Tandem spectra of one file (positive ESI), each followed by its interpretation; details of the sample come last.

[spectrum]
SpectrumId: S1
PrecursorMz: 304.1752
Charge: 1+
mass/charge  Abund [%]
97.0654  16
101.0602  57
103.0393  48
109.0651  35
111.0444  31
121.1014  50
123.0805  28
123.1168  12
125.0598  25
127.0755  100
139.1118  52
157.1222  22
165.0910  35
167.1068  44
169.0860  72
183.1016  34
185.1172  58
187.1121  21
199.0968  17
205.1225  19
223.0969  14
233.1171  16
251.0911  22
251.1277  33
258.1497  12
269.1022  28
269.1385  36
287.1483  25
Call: The ion is C14H26NO6+. (p = 1.00). RT = 3.3 min.
Assigned peaks: m/z 269.1385 C14H21O5+ loss of H2O + NH3; m/z 251.1277 C14H19O4+ loss of 2 H2O + NH3; m/z 233.1171 C14H17O3+ loss of H9NO3; m/z 223.0969 C12H15O4+ loss of C2H11NO2; m/z 205.1225 C13H17O2+ loss of CH9NO4; m/z 199.0968 C10H15O4+; m/z 187.1121 C13H15O+; m/z 185.1172 C10H17O3+; m/z 183.1016 C10H15O3+; m/z 169.0860 C9H13O3+; m/z 167.1068 C10H15O2+; m/z 165.0910 C10H13O2+; m/z 157.1222 C9H17O2+; m/z 139.1118 C9H15O+; m/z 127.0755 C7H11O2+; m/z 125.0598 C7H9O2+; m/z 123.1168 C9H15+; m/z 111.0444 C6H7O2+; m/z 109.0651 C7H9O+; m/z 103.0393 C4H7O3+; m/z 101.0602 C5H9O2+; m/z 97.0654 C6H9O+

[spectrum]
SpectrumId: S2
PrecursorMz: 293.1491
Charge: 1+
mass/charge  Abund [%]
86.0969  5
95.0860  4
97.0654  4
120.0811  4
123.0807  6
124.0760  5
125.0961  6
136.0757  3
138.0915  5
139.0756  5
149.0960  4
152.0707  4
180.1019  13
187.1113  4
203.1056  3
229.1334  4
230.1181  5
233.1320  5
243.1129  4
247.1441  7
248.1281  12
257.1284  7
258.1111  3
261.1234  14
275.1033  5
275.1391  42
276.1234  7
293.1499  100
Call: The ion is C15H21N2O4+. (p = 1.00). RT = 3.5 min.
Assigned peaks: m/z 293.1499 precursor; m/z 276.1234 C15H18NO4+ loss of NH3; m/z 275.1391 C15H19N2O3+ loss of H2O; m/z 261.1234 C14H17N2O3+ loss of CH4O; m/z 257.1284 C15H17N2O2+ loss of 2 H2O; m/z 248.1281 C14H18NO3+ loss of CH3NO; m/z 247.1441 C14H19N2O2+ loss of CH2O2; m/z 243.1129 C14H15N2O2+ loss of CH6O2; m/z 230.1181 C14H16NO2+ loss of CH5NO2; m/z 229.1334 C14H17N2O+ loss of CH2O2 + H2O; m/z 187.1113 C13H15O+; m/z 180.1019 C10H14NO2+; m/z 152.0707 C8H10NO2+; m/z 139.0756 C8H11O2+; m/z 138.0915 C8H12NO+; m/z 136.0757 C8H10NO+; m/z 125.0961 C8H13O+; m/z 124.0760 C7H10NO+; m/z 120.0811 C8H10N+; m/z 97.0654 C6H9O+; m/z 95.0860 C7H11+; m/z 86.0969 C5H12N+

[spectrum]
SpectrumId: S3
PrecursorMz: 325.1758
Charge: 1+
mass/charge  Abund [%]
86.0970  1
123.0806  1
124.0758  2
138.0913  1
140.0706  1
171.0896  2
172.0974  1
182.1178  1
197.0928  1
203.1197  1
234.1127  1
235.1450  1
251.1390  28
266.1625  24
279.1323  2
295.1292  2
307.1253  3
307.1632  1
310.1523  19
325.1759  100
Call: Ion formula probably C16H25N2O5+. (p = 0.69). RT = 3.5 min.
Assigned peaks: m/z 325.1759 precursor; m/z 310.1523 C15H22N2O5+•; m/z 295.1292 C14H19N2O5+ loss of C2H6; m/z 266.1625 C14H22N2O3+•; m/z 251.1390 C13H19N2O3+ loss of C3H6O2; m/z 235.1450 C13H19N2O2+ loss of C3H6O3; m/z 197.0928 C9H13N2O3+; m/z 138.0913 C8H12NO+; m/z 124.0758 C7H10NO+

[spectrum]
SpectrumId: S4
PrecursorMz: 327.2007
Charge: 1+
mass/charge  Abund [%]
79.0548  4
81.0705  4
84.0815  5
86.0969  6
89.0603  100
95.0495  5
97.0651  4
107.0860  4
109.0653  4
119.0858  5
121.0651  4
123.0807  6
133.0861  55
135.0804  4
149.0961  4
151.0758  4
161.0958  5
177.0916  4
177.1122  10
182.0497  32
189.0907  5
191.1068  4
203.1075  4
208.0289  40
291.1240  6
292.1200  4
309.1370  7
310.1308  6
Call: heptaethylene glycol, OCCOCCOCCOCCOCCOCCOCCO; C14H30O8, [M+H]+. No standard was run. Class: Organooxygen compounds. (p = 0.92). RT = 3.6 min.
Assigned peaks: m/z 177.1122 C8H17O4+; m/z 161.0958 C11H13O+; m/z 121.0651 C8H9O+; m/z 119.0858 C9H11+; m/z 109.0653 C7H9O+; m/z 107.0860 C8H11+; m/z 97.0651 C6H9O+; m/z 95.0495 C6H7O+; m/z 89.0603 C4H9O2+
Possible structures for C14H30O8 [M+H]+ (probability): heptaethylene glycol, OCCOCCOCCOCCOCCOCCOCCO (92%); other (8%)

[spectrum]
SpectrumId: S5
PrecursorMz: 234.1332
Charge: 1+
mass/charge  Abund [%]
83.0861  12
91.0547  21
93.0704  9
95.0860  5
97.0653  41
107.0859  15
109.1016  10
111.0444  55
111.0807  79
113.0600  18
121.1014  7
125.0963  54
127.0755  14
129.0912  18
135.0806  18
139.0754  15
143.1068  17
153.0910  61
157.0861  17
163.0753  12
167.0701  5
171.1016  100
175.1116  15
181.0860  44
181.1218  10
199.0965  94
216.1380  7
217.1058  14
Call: The ion is C10H20NO5+. (p = 1.00). RT = 3.6 min.
Assigned peaks: m/z 199.0965 C10H15O4+ loss of H2O + NH3; m/z 181.0860 C10H13O3+ loss of 2 H2O + NH3; m/z 171.1016 C9H15O3+ loss of CH5NO2; m/z 167.0701 C9H11O3+ loss of CH9NO2; m/z 163.0753 C10H11O2+ loss of H9NO3; m/z 157.0861 C8H13O3+ loss of C2H7NO2; m/z 153.0910 C9H13O2+ loss of CH7NO3; m/z 143.1068 C8H15O2+ loss of C2H5NO3; m/z 139.0754 C8H11O2+ loss of C2H9NO3; m/z 129.0912 C7H13O2+; m/z 127.0755 C7H11O2+; m/z 125.0963 C8H13O+; m/z 113.0600 C6H9O2+; m/z 111.0807 C7H11O+; m/z 111.0444 C6H7O2+; m/z 109.1016 C8H13+; m/z 107.0859 C8H11+; m/z 97.0653 C6H9O+; m/z 95.0860 C7H11+; m/z 93.0704 C7H9+; m/z 91.0547 C7H7+; m/z 83.0861 C6H11+

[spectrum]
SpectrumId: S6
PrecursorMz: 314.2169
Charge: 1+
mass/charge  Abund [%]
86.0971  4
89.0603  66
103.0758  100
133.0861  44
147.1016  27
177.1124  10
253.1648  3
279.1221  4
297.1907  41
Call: C13H32NO7+; most likely C13H28O7 as [M+NH4]+. No structure assigned. (p = 0.98). RT = 3.6 min.
Assigned peaks: m/z 297.1907 C13H29O7+ loss of NH3; m/z 147.1016 C7H15O3+; m/z 103.0758 C5H11O2+; m/z 89.0603 C4H9O2+
Possible structures for C13H28O7 [M+NH4]+ (probability): hexaethylene glycol monomethyl ether, COCCOCCOCCOCCOCCOCCO (46%); other (54%)

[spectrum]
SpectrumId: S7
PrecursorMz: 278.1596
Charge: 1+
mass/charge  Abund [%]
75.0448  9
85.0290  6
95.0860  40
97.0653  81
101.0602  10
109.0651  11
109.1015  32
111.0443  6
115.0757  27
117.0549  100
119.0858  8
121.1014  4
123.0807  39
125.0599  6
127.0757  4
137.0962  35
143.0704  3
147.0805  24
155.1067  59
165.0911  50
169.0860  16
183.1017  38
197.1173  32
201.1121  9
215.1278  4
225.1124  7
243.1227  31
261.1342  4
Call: The ion is C12H24NO6+. (p = 1.00). RT = 3.7 min.
Assigned peaks: m/z 261.1342 C12H21O6+ loss of NH3; m/z 243.1227 C12H19O5+ loss of H2O + NH3; m/z 225.1124 C12H17O4+ loss of 2 H2O + NH3; m/z 201.1121 C10H17O4+ loss of C2H7NO2; m/z 197.1173 C11H17O3+ loss of CH7NO3; m/z 183.1017 C10H15O3+ loss of C2H9NO3; m/z 169.0860 C9H13O3+; m/z 165.0911 C10H13O2+; m/z 155.1067 C9H15O2+; m/z 147.0805 C10H11O+; m/z 127.0757 C7H11O2+; m/z 125.0599 C7H9O2+; m/z 119.0858 C9H11+; m/z 117.0549 C5H9O3+; m/z 115.0757 C6H11O2+; m/z 111.0443 C6H7O2+; m/z 109.1015 C8H13+; m/z 109.0651 C7H9O+; m/z 101.0602 C5H9O2+; m/z 97.0653 C6H9O+; m/z 95.0860 C7H11+; m/z 85.0290 C4H5O2+; m/z 75.0448 C3H7O2+

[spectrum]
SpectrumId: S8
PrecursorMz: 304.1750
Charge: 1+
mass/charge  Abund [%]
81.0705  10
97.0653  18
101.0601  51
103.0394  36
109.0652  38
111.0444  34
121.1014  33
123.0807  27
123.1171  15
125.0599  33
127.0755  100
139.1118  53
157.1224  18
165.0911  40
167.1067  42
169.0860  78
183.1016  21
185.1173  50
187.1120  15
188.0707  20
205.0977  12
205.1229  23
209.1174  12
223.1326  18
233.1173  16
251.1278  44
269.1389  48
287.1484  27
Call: The ion is C14H26NO6+. (p = 1.00). RT = 3.7 min.
Assigned peaks: m/z 269.1389 C14H21O5+ loss of H2O + NH3; m/z 251.1278 C14H19O4+ loss of 2 H2O + NH3; m/z 233.1173 C14H17O3+ loss of H9NO3; m/z 223.1326 C13H19O3+ loss of CH7NO3; m/z 209.1174 C12H17O3+ loss of C2H9NO3; m/z 205.1229 C13H17O2+ loss of CH9NO4; m/z 188.0707 C11H10NO2+; m/z 187.1120 C13H15O+; m/z 185.1173 C10H17O3+; m/z 183.1016 C10H15O3+; m/z 169.0860 C9H13O3+; m/z 167.1067 C10H15O2+; m/z 165.0911 C10H13O2+; m/z 157.1224 C9H17O2+; m/z 139.1118 C9H15O+; m/z 127.0755 C7H11O2+; m/z 125.0599 C7H9O2+; m/z 123.1171 C9H15+; m/z 111.0444 C6H7O2+; m/z 109.0652 C7H9O+; m/z 103.0394 C4H7O3+; m/z 101.0601 C5H9O2+; m/z 97.0653 C6H9O+; m/z 81.0705 C6H9+

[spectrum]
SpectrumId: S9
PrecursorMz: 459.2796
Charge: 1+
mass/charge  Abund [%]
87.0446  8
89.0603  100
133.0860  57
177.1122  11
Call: The ion is C20H43O11+. Class: Organooxygen compounds. (p = 0.99). RT = 3.9 min.
Assigned peaks: m/z 177.1122 C8H17O4+; m/z 89.0603 C4H9O2+; m/z 87.0446 C4H7O2+

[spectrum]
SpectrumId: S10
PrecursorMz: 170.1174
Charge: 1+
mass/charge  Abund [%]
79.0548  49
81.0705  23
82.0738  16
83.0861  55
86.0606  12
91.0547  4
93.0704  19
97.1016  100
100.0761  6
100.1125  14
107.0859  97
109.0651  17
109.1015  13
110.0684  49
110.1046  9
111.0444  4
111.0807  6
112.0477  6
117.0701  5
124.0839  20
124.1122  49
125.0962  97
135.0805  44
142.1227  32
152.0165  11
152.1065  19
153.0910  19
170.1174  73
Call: The ion is C9H16NO2+. (p = 1.00). RT = 4.0 min.
Assigned peaks: m/z 170.1174 precursor; m/z 153.0910 C9H13O2+ loss of NH3; m/z 152.1065 C9H14NO+ loss of H2O; m/z 142.1227 C8H16NO+ loss of CO; m/z 125.0962 C8H13O+ loss of CH3NO; m/z 124.1122 C8H14N+ loss of CH2O2; m/z 117.0701 C9H9+ loss of 2 H2O + NH3; m/z 111.0807 C7H11O+ loss of C2H5NO; m/z 109.1015 C8H13+ loss of CH3NO2; m/z 109.0651 C7H9O+ loss of C2H7NO; m/z 107.0859 C8H11+ loss of CH5NO2; m/z 100.1125 C6H14N+ loss of C3H2O2; m/z 100.0761 C5H10NO+ loss of C4H6O; m/z 97.1016 C7H13+ loss of C2H3NO2; m/z 93.0704 C7H9+ loss of C2H7NO2; m/z 86.0606 C4H8NO+ loss of C5H8O; m/z 83.0861 C6H11+ loss of C3H5NO2; m/z 81.0705 C6H9+ loss of C3H7NO2; m/z 79.0548 C6H7+ loss of C3H9NO2

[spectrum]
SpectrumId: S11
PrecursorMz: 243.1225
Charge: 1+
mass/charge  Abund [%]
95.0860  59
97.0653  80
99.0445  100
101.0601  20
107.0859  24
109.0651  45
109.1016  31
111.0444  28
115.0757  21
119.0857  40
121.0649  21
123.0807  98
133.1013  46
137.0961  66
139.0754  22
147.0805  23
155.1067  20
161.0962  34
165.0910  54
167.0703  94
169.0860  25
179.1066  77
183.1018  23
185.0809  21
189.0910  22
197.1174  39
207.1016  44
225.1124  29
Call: The ion is C12H19O5+. (p = 0.99). RT = 4.0 min.
Assigned peaks: m/z 225.1124 C12H17O4+ loss of H2O; m/z 207.1016 C12H15O3+ loss of 2 H2O; m/z 197.1174 C11H17O3+ loss of CH2O2; m/z 189.0910 C12H13O2+ loss of 3 H2O; m/z 185.0809 C9H13O4+ loss of C3H6O; m/z 183.1018 C10H15O3+ loss of C2H4O2; m/z 179.1066 C11H15O2+ loss of CH2O2 + H2O; m/z 169.0860 C9H13O3+ loss of C3H6O2; m/z 167.0703 C9H11O3+ loss of C3H8O2; m/z 165.0910 C10H13O2+ loss of C2H6O3; m/z 161.0962 C11H13O+ loss of CH6O4; m/z 155.1067 C9H15O2+ loss of C3H4O3; m/z 147.0805 C10H11O+ loss of C2H8O4; m/z 139.0754 C8H11O2+; m/z 121.0649 C8H9O+; m/z 119.0857 C9H11+; m/z 115.0757 C6H11O2+; m/z 111.0444 C6H7O2+; m/z 109.1016 C8H13+; m/z 109.0651 C7H9O+; m/z 107.0859 C8H11+; m/z 101.0601 C5H9O2+; m/z 99.0445 C5H7O2+; m/z 97.0653 C6H9O+; m/z 95.0860 C7H11+

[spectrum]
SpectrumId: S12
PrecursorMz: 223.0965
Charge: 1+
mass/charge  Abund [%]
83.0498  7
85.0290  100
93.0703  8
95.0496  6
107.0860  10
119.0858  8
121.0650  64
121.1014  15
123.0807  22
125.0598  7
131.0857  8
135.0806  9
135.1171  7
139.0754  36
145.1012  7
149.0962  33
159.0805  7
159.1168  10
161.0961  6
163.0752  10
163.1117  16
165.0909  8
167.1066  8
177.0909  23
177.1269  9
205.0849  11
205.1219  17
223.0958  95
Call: C12H15O4+; most likely C12H14O4 as [M+H]+. No structure assigned. (p = 0.80). RT = 4.1 min.
Assigned peaks: m/z 223.0958 precursor; m/z 177.0909 C11H13O2+ loss of CH2O2; m/z 167.1066 C10H15O2+ loss of C2O2; m/z 165.0909 C10H13O2+ loss of C2H2O2; m/z 163.0752 C10H11O2+ loss of C2H4O2; m/z 161.0961 C11H13O+ loss of CH2O3; m/z 159.0805 C11H11O+ loss of CH2O2 + H2O; m/z 139.0754 C8H11O2+ loss of C4H4O2; m/z 135.1171 C10H15+ loss of C2O4; m/z 131.0857 C10H11+ loss of C2H4O4; m/z 125.0598 C7H9O2+ loss of C5H6O2; m/z 121.0650 C8H9O+; m/z 119.0858 C9H11+; m/z 107.0860 C8H11+; m/z 95.0496 C6H7O+; m/z 93.0703 C7H9+; m/z 85.0290 C4H5O2+; m/z 83.0498 C5H7O+

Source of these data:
Source given for the study: environmental samples
MS platform: Q Exactive
Sample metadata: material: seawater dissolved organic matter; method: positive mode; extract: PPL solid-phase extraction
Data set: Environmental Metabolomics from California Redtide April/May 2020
